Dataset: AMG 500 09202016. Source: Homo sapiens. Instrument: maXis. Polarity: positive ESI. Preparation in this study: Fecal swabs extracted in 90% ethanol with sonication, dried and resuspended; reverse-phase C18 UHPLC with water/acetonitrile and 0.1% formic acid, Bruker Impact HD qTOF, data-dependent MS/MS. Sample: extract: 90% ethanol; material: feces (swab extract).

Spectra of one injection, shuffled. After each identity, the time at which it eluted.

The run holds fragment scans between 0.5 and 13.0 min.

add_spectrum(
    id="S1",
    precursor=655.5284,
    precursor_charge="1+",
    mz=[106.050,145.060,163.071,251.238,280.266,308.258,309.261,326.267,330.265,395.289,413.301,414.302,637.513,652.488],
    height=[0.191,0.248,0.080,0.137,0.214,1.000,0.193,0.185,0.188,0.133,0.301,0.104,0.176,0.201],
    assignment=["C3H8NO3+","C5H9N2O3+","C5H11N2O4+","C17H31O+","","C19H34NO2+","","C19H36NO3+","C21H34N2O+•","C22H39N2O4+","C22H41N2O5+","","C37H69N2O6+ (H2O lost)",""]
)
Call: Likely formula C37H70N2O7 ([M+H]+, ion C37H71N2O7+). Confidence 0.97. Retention 7.9 min.
Chance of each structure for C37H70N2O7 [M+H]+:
  49% CC(C)CCCCCCCCCCCC(=O)OC(CCCCCCCCCCCC(C)C)CC(=O)NCC(=O)NC(CO)C(=O)O
  5% NAGlySer 15:0/17:0, CCCCCCCCCCCCCCC(=O)OC(CCCCCCCC)CCCCCCCC(=O)NCC(=O)NC(CO)C(=O)O
  46% something else

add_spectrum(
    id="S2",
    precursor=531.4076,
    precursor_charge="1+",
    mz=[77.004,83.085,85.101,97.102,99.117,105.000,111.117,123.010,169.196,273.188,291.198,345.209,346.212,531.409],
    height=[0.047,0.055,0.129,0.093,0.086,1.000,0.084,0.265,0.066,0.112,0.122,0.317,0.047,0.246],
    assignment=["C2H5OS+","C6H11+","C6H13+","","C7H15+","C3H5O2S+","C8H15+","C3H7O3S+","","C15H29O2S+","C15H31O3S+","C18H33O4S+","","C30H59O5S+ (precursor)"]
)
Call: C30H58O5S, [M+H]+, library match (level 2). SMILES CCCCCCCCCCCCOC(=O)CCSCCC(=O)OCCCCCCC(O)CCCCC Branching and double-bond position are not determined by this spectrum. Retention 8.0 min.

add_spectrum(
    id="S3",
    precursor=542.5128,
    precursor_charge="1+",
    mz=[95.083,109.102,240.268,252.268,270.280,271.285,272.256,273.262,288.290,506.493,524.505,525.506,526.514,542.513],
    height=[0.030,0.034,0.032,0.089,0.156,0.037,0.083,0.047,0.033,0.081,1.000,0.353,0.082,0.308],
    assignment=["","","","C17H34N+","C17H36NO+","","","","","C33H64NO2+ (2 H2O lost)","C33H66NO3+ (H2O lost)","","","C33H68NO4+ (precursor)"]
)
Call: Likely formula C33H67NO4 ([M+H]+, ion C33H68NO4+). Confidence 1.00. Retention 8.3 min.

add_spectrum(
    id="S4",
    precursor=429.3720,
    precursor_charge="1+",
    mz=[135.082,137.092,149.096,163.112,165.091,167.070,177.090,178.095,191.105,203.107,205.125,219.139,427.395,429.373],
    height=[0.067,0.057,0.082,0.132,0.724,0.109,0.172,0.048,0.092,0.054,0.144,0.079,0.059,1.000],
    assignment=["","","C10H13O+","C11H15O+","C10H13O2+","","C11H13O2+","","","C13H15O2+","","","","C29H49O2+ (precursor)"]
)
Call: Ion formula C29H49O2+; adduct and structure open. Confidence 0.97. Retention 8.2 min.

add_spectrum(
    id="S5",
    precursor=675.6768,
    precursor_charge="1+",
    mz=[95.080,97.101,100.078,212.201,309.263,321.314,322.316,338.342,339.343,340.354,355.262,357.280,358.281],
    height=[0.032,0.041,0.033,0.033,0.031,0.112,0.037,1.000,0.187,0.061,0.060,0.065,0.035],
    assignment=["","C7H13+","","","","C22H41O+","","C22H44NO+","","","","",""]
)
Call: Ion formula C44H87N2O2+; adduct and structure open. Confidence 0.99. Retention 7.4 min.

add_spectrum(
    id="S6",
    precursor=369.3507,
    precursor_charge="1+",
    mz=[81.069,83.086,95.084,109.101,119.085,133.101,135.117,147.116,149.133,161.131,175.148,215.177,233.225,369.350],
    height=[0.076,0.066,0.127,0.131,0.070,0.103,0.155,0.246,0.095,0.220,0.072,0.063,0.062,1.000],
    assignment=["C6H9+","C6H11+","C7H11+","C8H13+","C9H11+","C10H13+","C10H15+","C11H15+","","C12H17+","C13H19+","","C17H29+","C27H45+ (precursor)"]
)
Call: Ion formula C27H45+; adduct and structure open. Confidence 1.00. Retention 9.1 min.

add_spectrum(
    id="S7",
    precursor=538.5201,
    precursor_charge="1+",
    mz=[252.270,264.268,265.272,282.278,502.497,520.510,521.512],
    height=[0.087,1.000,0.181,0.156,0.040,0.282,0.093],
    assignment=["","C18H34N+","","C18H36NO+","","C34H66NO2+ (H2O lost)",""]
)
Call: Head-group and chain ions give ceramide: Cer 18:1;O2/16:0, C34H67NO3, [M+H]+. Retention 8.8 min.

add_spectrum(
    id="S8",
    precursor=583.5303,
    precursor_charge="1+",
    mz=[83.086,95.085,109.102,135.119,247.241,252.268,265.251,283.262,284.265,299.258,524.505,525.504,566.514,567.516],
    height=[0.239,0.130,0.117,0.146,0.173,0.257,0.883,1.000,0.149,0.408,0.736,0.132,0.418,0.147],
    assignment=["C6H11+","C7H11+","C8H13+","","C18H31+","","C18H33O+","C18H35O2+","","C18H35O3+","","","",""]
)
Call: Likely formula C36H70O5 ([M+H]+, ion C36H71O5+). Confidence 0.91. Retention 8.4 min.

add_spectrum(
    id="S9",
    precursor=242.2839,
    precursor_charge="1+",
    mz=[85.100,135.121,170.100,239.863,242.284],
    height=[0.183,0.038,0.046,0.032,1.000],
    assignment=["C6H13+","","","","C16H36N+ (precursor)"]
)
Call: Ion formula C16H36N+; adduct and structure open. Confidence 1.00. Retention 11.9 min.

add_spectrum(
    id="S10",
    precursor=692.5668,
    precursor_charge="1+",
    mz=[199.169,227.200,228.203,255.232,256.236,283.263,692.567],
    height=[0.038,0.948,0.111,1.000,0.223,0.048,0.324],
    assignment=["","C14H27O2+","","C16H31O2+","","C18H35O2+","C38H78NO9+ (precursor)"]
)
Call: Likely formula C38H74O9 ([M+NH4]+, ion C38H78NO9+). Confidence 0.92. Retention 8.2 min.
Chance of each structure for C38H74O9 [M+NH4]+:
  22% CCCCCCCCCCCCCC(=O)OCCOCCOCCOCCOCCOCCOC(=O)CCCCCCCCCCC (in silico)
  78% something else
